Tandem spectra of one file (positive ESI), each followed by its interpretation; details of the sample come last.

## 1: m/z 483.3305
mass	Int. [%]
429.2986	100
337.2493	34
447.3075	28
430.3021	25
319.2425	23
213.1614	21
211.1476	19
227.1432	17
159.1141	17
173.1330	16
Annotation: Ion C27H47O7+, likely [M+H]+ of C27H46O7; structure open. Class: Steroids and steroid derivatives. Retention time: 407 s.
Annotated peaks: 173.1330: C13H17+; 211.1476: C16H19+; 227.1432: C16H19O+; 319.2425: C24H31+; 429.2986: C27H41O4+ (3 H2O lost); 447.3075: C27H43O5+ (2 H2O lost)
Ranked candidates for C27H46O7 [M+H]+: 0.15 CC(CCC(=O)OCC(O)CO)C1CCC2C3C(O)CC4CC(O)CCC4(C)C3CC(O)C12C (in silico); 0.05 CC(CCC(=O)OC(CO)CO)C1CCC2C3C(O)CC4CC(O)CCC4(C)C3CC(O)C12C (in silico); 0.80 other

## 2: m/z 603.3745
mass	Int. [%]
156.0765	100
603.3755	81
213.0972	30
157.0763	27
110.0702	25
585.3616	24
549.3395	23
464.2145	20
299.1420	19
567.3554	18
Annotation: Ion C32H51N4O7+, likely [M+H]+ of C32H50N4O7; structure open. Retention time: 340 s.
Annotated peaks: 110.0702: C5H8N3+; 156.0765: C6H10N3O2+; 157.0763: C10H9N2+; 299.1420: C22H19O+; 567.3554: C32H47N4O5+ (2 H2O lost); 585.3616: C32H49N4O6+ (H2O lost); 603.3755: C32H51N4O7+ precursor
Ranked candidates for C32H50N4O7 [M+H]+: 0.14 CC(CCC(=O)NCC(=O)NC(Cc1cnc[nH]1)C(=O)O)C1CCC2C3C(O)CC4CC(O)CCC4(C)C3CC(O)C12C (in silico); 0.08 CC(CCC(=O)NCC(=O)NC(Cc1cnc[nH]1)C(=O)O)C1CCC2C3C(O)C(O)C4CC(O)CCC4(C)C3CCC12C (in silico); 0.05 CC(CCC(=O)NCC(=O)O)C1CCC2C3C(O)CC4CC(O)CCC4(C)C3CC(NC(Cc3cnc[nH]3)C(=O)O)C12C; 0.73 other

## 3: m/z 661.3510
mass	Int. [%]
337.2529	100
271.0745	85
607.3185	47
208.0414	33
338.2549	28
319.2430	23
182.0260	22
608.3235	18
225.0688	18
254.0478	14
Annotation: Ion C35H53N2O8S+, likely [M+H]+ of C35H52N2O8S; structure open. Retention time: 400 s.
Annotated peaks: 182.0260: C8H8NO2S+; 208.0414: C10H10NO2S+; 254.0478: C11H12NO4S+; 607.3185: C35H47N2O5S+ (3 H2O lost)
Ranked candidates for C35H52N2O8S [M+H]+: 0.22 CC(=O)Nc1ccc(O)c(SCC(NC(=O)CCC(C)C2CCC3C4C(O)CC5CC(O)CCC5(C)C4CC(O)C23C)C(=O)O)c1 (in silico); 0.78 other

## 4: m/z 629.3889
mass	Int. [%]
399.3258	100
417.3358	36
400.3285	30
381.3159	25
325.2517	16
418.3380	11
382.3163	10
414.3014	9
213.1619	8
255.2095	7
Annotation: Ion C33H57O11+, likely [M+H]+ of C33H56O11; structure open. Class: Steroids and steroid derivatives. Retention time: 399 s.
Annotated peaks: 255.2095: C19H27+; 325.2517: C23H33O+; 399.3258: C27H43O2+; 417.3358: C27H45O3+

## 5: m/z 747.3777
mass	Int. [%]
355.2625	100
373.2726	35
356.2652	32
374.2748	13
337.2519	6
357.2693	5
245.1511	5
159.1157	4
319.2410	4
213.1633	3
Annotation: Composition C36H59O16+; not identified further. Class: Steroids and steroid derivatives. Retention time: 361 s.
Annotated peaks: 337.2519: C24H33O+; 355.2625: C24H35O2+; 373.2726: C24H37O3+

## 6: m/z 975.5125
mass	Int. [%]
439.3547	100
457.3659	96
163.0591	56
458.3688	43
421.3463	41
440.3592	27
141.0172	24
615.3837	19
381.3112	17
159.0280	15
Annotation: Ion C48H79O20+, likely [M+H]+ of C48H78O20; structure open. Retention time: 311 s.
Annotated peaks: 141.0172: C6H5O4+; 159.0280: C6H7O5+; 163.0591: C6H11O5+; 421.3463: C30H45O+; 439.3547: C30H47O2+; 457.3659: C30H49O3+

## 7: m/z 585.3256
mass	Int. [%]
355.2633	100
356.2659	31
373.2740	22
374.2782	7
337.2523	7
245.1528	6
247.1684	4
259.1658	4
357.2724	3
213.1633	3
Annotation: Composition C30H49O11+; not identified further. Retention time: 381 s.
Annotated peaks: 245.1528: C16H21O2+; 355.2633: C24H35O2+; 373.2740: C24H37O3+
Ranked candidates for C30H48O11 [M+H]+: 0.08 hyocholate 6-O-(beta-glucuronate), CC(CCC(=O)O)C1CCC2C3C(O)C(OC4OC(C(=O)O)C(O)C(O)C4O)C4CC(O)CCC4(C)C3CCC12C; 0.06 CC(CCC(=O)O)C1CCC2C3C(OC4OC(C(=O)O)C(O)C(O)C4O)C(O)C4CC(O)CCC4(C)C3CCC12C; 0.86 other

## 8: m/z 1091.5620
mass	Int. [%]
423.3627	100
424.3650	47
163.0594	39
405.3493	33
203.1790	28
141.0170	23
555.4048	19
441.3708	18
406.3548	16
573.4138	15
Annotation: Ion C53H87O23+, likely [M+H]+ of C53H86O23; structure open. Retention time: 354 s.
Annotated peaks: 141.0170: C6H5O4+; 163.0594: C6H11O5+; 203.1790: C15H23+; 405.3493: C30H45+; 423.3627: C30H47O+; 441.3708: C30H49O2+
Ranked candidates for C53H86O23 [M+H]+: 0.09 CC1(C)CC(OC2OCC(O)C(O)C2O)C2(C)CCC3(C)C(=CCC4C5(C)CCC(OC6OC(C(=O)O)C(O)C(O)C6OC6OC(CO)C(O)C(O)C6OC6OC(CO)C(O)C(O)C6O)C(C)(CO)C5CCC43C)C2C1 (in silico); 0.08 CC1(C)CC2C3=CCC4C5(C)CCC(OC6OC(C(=O)O)C(O)C(O)C6OC6OC(CO)C(O)C(O)C6OC6OC(CO)C(O)C(O)C6O)C(C)(CO)C5CCC4(C)C3(C)CCC2(C)CC1OC1OCC(O)C(O)C1O; 0.83 other

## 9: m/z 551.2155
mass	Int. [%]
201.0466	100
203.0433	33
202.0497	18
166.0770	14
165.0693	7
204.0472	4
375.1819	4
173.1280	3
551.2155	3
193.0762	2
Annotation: Ion C27H36ClN2O8+, likely [M+H]+ of C27H35ClN2O8; structure open. Class: Benzene and substituted derivatives. Retention time: 331 s.
Annotated peaks: 165.0693: C13H9+; 166.0770: C13H10+•; 201.0466: C13H10Cl+; 203.0433: C4H12ClN2O5+; 375.1819: C21H28ClN2O2+; 551.2155: C27H36ClN2O8+ precursor
Ranked candidates for C27H35ClN2O8 [M+H]+: 0.19 O=C(O)C1OC(OCCOCCN2CCN(C(c3ccccc3)c3ccc(Cl)cc3)CC2)C(O)C(O)C1O (in silico); 0.81 other

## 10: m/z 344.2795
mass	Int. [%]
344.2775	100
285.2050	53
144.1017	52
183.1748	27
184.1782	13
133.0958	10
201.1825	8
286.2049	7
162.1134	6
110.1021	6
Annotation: Composition C19H38NO4+; not identified further. Class: Fatty Acyls. Retention time: 458 s.
Annotated peaks: 144.1017: C7H14NO2+; 183.1748: C12H23O+; 285.2050: C16H29O4+ (C3H9N lost); 344.2775: C19H38NO4+ precursor

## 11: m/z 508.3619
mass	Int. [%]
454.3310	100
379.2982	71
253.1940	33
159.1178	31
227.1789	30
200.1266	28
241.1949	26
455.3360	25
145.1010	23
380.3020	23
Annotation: Ion C29H50NO6+, likely [M+H]+ of C29H49NO6; structure open. Class: Steroids and steroid derivatives. Retention time: 452 s.
Annotated peaks: 145.1010: C11H13+; 200.1266: C10H18NO3+; 227.1789: C17H23+; 241.1949: C18H25+; 253.1940: C19H25+; 379.2982: C27H39O+; 454.3310: C29H44NO3+ (3 H2O lost)
Ranked candidates for C29H49NO6 [M+H]+: 0.16 CC(CCCC(C)C1CCC2C3C(O)CC4CC(O)CCC4(C)C3CC(O)C12C)C(=O)NCC(=O)O (in silico); 0.84 other

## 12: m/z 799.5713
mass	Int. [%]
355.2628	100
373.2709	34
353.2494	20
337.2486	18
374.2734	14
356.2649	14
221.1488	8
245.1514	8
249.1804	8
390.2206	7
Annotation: Composition C48H79O9+; not identified further. This ion alone may not settle the call. Retention time: 427 s.
Annotated peaks: 355.2628: C24H35O2+; 373.2709: C24H37O3+

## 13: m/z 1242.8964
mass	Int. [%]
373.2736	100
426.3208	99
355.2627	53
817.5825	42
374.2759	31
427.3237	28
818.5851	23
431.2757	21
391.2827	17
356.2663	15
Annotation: No annotation. Retention time: 430 s.

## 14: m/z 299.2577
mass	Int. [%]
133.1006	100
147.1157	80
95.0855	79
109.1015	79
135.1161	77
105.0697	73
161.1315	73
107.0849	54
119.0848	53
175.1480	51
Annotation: Composition C18H35O3+; not identified further. Retention time: 574 s.
Annotated peaks: 95.0855: C7H11+; 105.0697: C8H9+; 107.0849: C8H11+; 109.1015: C8H13+; 119.0848: C9H11+; 133.1006: C10H13+; 135.1161: C10H15+; 147.1157: C11H15+; 161.1315: C12H17+

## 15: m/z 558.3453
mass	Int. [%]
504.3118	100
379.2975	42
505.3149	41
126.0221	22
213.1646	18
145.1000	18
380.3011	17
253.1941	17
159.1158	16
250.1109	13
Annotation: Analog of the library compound (CC(CC(=O)NCCS(=O)(=O)O)C1CCC2C3C(O)CC4CC(O)CCC4(C)C3CC(O)C12C); mass difference +56.0626, +C4H8. Formula C29H51NO7S, [M+H]+. The formula is firmer than the structure. Retention time: 414 s.
Annotated peaks: 126.0221: C2H8NO3S+; 145.1000: C11H13+; 159.1158: C12H15+; 253.1941: C19H25+; 379.2975: C27H39O+; 504.3118: C29H46NO4S+ (3 H2O lost)

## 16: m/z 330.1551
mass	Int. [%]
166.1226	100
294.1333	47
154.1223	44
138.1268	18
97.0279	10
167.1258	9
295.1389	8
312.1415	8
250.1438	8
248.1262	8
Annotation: Composition C15H24NO7+; not identified further. Retention time: 234 s.
Annotated peaks: 97.0279: C5H5O2+; 138.1268: C9H16N+; 154.1223: C9H16NO+; 166.1226: C10H16NO+; 248.1262: C14H18NO3+ (CH6O4 lost); 250.1438: C14H20NO3+ (CH4O4 lost); 294.1333: C15H20NO5+ (2 H2O lost)

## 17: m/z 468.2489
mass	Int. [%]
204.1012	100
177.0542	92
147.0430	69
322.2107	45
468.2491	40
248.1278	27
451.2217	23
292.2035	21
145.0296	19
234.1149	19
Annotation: Composition C26H34N3O5+; not identified further. Class: Cinnamic acids and derivatives. Retention time: 258 s.
Annotated peaks: 147.0430: C9H7O2+; 177.0542: C10H9O3+; 204.1012: C12H14NO2+; 234.1149: C16H14N2+•; 248.1278: C14H18NO3+; 292.2035: C18H28O3+•; 322.2107: C17H28N3O3+; 451.2217: C26H31N2O5+ (NH3 lost); 468.2491: C26H34N3O5+ precursor

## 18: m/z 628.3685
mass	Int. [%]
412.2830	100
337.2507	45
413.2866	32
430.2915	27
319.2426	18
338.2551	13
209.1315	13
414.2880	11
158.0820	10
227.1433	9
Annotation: Composition C32H54NO11+; not identified further. Class: Steroids and steroid derivatives. Retention time: 358 s.
Annotated peaks: 209.1315: C16H17+; 227.1433: C16H19O+; 319.2426: C24H31+; 337.2507: C24H33O+; 412.2830: C23H40O6+•

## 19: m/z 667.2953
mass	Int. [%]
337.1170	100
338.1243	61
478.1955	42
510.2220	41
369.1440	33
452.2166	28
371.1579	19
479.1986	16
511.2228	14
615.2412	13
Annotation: Ion C34H43N4O10+, likely [M+H]+ of C34H42N4O10; structure open. Class: Tetrapyrroles and derivatives. Retention time: 268 s.
Annotated peaks: 337.1170: C19H17N2O4+; 338.1243: C16H20NO7+; 369.1440: C20H21N2O5+; 371.1579: C20H23N2O5+; 452.2166: C25H30N3O5+; 478.1955: C26H28N3O6+; 510.2220: C27H32N3O7+; 615.2412: C33H35N4O8+ (CH8O2 lost)
Ranked candidates for C34H42N4O10 [M+H]+: 0.16 COC(=O)C1C(=O)c2c([nH]c(CC3NC(=O)C(C)=C3CCO)c2C)C1c1[nH]c(CC2NC(=O)C(C(O)CO)=C2C)c(C)c1CCC(=O)O (in silico); 0.84 other

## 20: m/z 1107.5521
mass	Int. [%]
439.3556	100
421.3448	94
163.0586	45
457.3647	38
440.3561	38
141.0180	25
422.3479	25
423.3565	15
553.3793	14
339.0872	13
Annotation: C53H86O24, [M+H]+: CC1(C)CC2C3=CCC4C5(C)CCC(OC6OC(C(=O)O)C(O)C(O)C6OC6OC(CO)C(O)C(O)C6O)C(C)(CO)C5CCC4(C)C3(C)CCC2(C)C(OC2OCC(O)C(OC3OC(CO)C(O)C(O)C3O)C2O)C1O or an isomer (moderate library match). Compound class: Lipids and lipid-like molecules / Prenol lipids. Retention time: 362 s.
Annotated peaks: 141.0180: C6H5O4+; 421.3448: C30H45O+; 439.3556: C30H47O2+; 457.3647: C30H49O3+

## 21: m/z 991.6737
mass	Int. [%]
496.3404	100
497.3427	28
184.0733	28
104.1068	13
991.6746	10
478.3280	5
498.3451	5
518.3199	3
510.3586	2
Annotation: Composition C48H101N2O14P2+; not identified further. Class: Glycerophospholipids. Retention time: 549 s.
Annotated peaks: 104.1068: C5H14NO+; 184.0733: C5H15NO4P+; 991.6746: C48H101N2O14P2+ precursor

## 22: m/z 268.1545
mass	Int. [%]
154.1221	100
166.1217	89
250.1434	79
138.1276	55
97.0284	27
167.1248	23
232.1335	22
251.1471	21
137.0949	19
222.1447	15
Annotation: Composition C14H22NO4+; not identified further. Retention time: 237 s.
Annotated peaks: 97.0284: C5H5O2+; 137.0949: C9H13O+; 138.1276: C9H16N+; 154.1221: C9H16NO+; 166.1217: C10H16NO+; 232.1335: C14H18NO2+ (2 H2O lost); 250.1434: C14H20NO3+ (H2O lost)

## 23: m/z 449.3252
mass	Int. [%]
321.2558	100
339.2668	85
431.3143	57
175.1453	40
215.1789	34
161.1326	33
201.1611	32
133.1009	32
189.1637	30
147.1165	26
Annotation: Composition C27H45O5+; not identified further. Class: Steroids and steroid derivatives. Retention time: 461 s.
Annotated peaks: 133.1009: C10H13+; 147.1165: C11H15+; 161.1326: C12H17+; 189.1637: C14H21+; 215.1789: C16H23+; 321.2558: C24H33+; 339.2668: C24H35O+; 431.3143: C27H43O4+ (H2O lost)

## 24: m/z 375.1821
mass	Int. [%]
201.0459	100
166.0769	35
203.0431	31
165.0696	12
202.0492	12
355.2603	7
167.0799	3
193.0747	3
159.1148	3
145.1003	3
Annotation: [M+H]+, C21H27ClN2O2, OCCOCCN1CCN(C(c2ccccc2)c2ccc(Cl)cc2)CC1, Hydroxyzine [level 2]. Retention time: 363 s.
Annotated peaks: 165.0696: C13H9+; 166.0769: C13H10+•; 193.0747: C13H9N2+; 201.0459: C13H10Cl+

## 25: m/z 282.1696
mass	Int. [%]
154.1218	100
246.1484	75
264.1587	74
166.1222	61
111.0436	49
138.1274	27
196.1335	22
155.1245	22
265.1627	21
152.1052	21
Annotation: Ion C15H24NO4+, likely [M+H]+ of C15H23NO4; structure open. Retention time: 268 s.
Annotated peaks: 111.0436: C6H7O2+; 138.1274: C9H16N+; 154.1218: C9H16NO+; 166.1222: C10H16NO+; 196.1335: C11H18NO2+ (C4H6O2 lost); 246.1484: C15H20NO2+ (2 H2O lost); 264.1587: C15H22NO3+ (H2O lost)

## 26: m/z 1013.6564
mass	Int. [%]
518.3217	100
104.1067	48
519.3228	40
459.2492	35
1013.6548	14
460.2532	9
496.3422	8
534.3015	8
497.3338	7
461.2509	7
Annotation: Composition C48H100N2NaO14P2+; not identified further. Class: Glycerophospholipids. Retention time: 550 s.
Annotated peaks: 104.1067: C5H14NO+; 1013.6548: C48H100N2NaO14P2+ precursor

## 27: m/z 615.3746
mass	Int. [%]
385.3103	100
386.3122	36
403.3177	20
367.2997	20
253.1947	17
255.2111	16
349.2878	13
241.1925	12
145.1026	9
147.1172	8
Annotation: Ion C32H55O11+, likely [M+H]+ of C32H54O11; structure open. Class: Steroids and steroid derivatives. Retention time: 382 s.
Annotated peaks: 147.1172: C11H15+; 253.1947: C19H25+; 255.2111: C19H27+; 385.3103: C26H41O2+; 403.3177: C26H43O3+

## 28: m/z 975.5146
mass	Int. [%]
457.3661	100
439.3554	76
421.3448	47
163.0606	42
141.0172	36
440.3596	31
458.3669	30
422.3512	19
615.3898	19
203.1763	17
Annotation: Ion C48H79O20+, likely [M+H]+ of C48H78O20; structure open. Retention time: 344 s.
Annotated peaks: 141.0172: C6H5O4+; 163.0606: C6H11O5+; 421.3448: C30H45O+; 422.3512: C30H46O+•; 439.3554: C30H47O2+; 457.3661: C30H49O3+; 615.3898: C36H55O8+

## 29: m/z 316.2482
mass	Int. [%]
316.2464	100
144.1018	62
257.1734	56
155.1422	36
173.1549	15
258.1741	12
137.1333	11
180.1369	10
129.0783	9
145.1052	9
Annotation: Composition C17H34NO4+; not identified further. Class: Fatty Acyls. Retention time: 395 s.
Annotated peaks: 144.1018: C7H14NO2+; 155.1422: C10H19O+; 257.1734: C14H25O4+ (C3H9N lost); 316.2464: C17H34NO4+ precursor

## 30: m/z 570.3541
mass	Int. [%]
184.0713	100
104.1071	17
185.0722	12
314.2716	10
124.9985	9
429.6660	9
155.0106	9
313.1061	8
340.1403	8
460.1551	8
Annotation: Lipid: LPC 22:5 (C30H52NO7P, [M+H]+). Retention time: 561 s.
Annotated peaks: 104.1071: C5H14NO+; 155.0106: C3H8O5P+

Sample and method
Listed for the study as a whole: Homo sapiens, Rattus norvegicus
Acquired on: maXis
Preparation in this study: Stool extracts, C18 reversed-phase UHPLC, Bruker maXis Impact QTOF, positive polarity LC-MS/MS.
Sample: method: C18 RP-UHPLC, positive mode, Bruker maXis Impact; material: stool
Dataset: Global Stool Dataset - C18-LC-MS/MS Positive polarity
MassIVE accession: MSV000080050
